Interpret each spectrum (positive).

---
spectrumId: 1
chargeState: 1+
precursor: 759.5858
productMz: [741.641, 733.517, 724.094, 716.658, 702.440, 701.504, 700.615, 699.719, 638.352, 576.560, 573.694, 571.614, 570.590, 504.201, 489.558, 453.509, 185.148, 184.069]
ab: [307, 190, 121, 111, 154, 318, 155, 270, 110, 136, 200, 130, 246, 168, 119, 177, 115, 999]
Unassigned. Observed at 16.2 min.

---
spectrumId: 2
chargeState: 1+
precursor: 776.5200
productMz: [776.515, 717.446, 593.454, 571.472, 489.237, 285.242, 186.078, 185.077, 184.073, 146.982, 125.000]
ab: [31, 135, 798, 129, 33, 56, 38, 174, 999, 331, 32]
label: ["precursor", "C39H67NaO8P+ (loss of C3H9N)", null, "C37H63O4+", null, "C17H33O3+", null, null, null, "C2H5NaO4P+", null]
Ion formula C42H76NNaO8P+; adduct and structure open. Class: Glycerophospholipids. Estimated probability 0.93. Observed at 16.7 min.

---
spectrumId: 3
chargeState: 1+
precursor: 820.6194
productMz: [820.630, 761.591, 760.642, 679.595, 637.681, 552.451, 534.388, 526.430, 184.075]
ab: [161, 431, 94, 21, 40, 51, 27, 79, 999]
label: ["precursor", null, null, null, null, null, null, null, "C12H10NO+"]
[M+H]+ of PC O-40:6, C48H86NO7P. Estimated probability 0.94. Observed at 21.6 min.

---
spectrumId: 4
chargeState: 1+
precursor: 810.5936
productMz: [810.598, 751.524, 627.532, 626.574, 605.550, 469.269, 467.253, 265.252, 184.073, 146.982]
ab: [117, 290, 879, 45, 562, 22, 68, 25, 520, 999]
label: ["precursor", null, null, null, null, "C23H43NaO6P+", "C23H41NaO6P+", null, null, "C2H5NaO4P+"]
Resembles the [M+Na]+ spectrum of PC 34:1 (m/z 782.5670); the precursor differs by +C2H4. Ion C44H86NNaO8P+, neutral C44H86NO8P. The scaffold is a hypothesis. Observed at 22.1 min.

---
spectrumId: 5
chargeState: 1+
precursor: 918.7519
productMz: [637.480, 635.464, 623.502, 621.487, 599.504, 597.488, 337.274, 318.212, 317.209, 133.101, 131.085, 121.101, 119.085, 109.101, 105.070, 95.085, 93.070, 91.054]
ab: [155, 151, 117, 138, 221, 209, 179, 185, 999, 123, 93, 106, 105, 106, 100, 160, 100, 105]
label: ["C41H65O5+", null, "C41H67O4+", "C41H65O4+", "C39H67O4+", "C39H65O4+", "C21H37O3+", null, null, "C10H13+", "C10H11+", "C9H13+", "C9H11+", "C8H13+", "C8H9+", "C7H11+", "C7H9+", "C7H7+"]
Lipid: TG 56:9 (C59H96O6, [M+NH4]+). Sum composition; the individual chains are not resolved. Observed at 26.2 min.

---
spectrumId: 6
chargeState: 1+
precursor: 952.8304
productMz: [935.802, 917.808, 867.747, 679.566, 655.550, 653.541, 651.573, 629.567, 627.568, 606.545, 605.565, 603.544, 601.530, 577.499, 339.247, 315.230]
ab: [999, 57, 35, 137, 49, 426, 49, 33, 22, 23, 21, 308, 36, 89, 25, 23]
label: ["C61H107O6+ (loss of NH3)", null, null, "C45H75O4+", null, null, "C44H75O3+", null, null, null, null, null, null, "C40H65O2+", null, null]
Ion formula C61H110NO6+; adduct and structure open. Class: Glycerolipids. Estimated probability 0.97. Observed at 27.9 min.

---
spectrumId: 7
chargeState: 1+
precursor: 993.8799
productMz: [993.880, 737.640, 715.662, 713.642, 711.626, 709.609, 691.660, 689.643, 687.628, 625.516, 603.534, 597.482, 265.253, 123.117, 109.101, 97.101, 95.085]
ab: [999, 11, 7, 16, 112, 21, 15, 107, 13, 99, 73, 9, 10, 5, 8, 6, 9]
label: ["precursor", "C47H86NaO4+", null, null, null, "C45H82NaO4+", "C45H87O4+", null, null, "C39H70NaO4+", "C39H71O4+", null, "C18H33O+", "C9H15+", "C8H13+", "C7H13+", "C7H11+"]
Best ion formula, uncertain: C63H118NaO6+. Observed at 30.8 min.

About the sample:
Source: Homo sapiens
Acquired on: LTQ Velos ETD
Preparation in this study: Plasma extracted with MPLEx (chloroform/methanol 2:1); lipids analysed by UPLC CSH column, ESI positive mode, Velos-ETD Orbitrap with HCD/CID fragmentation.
Material: blood plasma
Clinical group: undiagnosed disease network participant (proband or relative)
Method: LC-MS/MS lipidomics, positive mode
Title: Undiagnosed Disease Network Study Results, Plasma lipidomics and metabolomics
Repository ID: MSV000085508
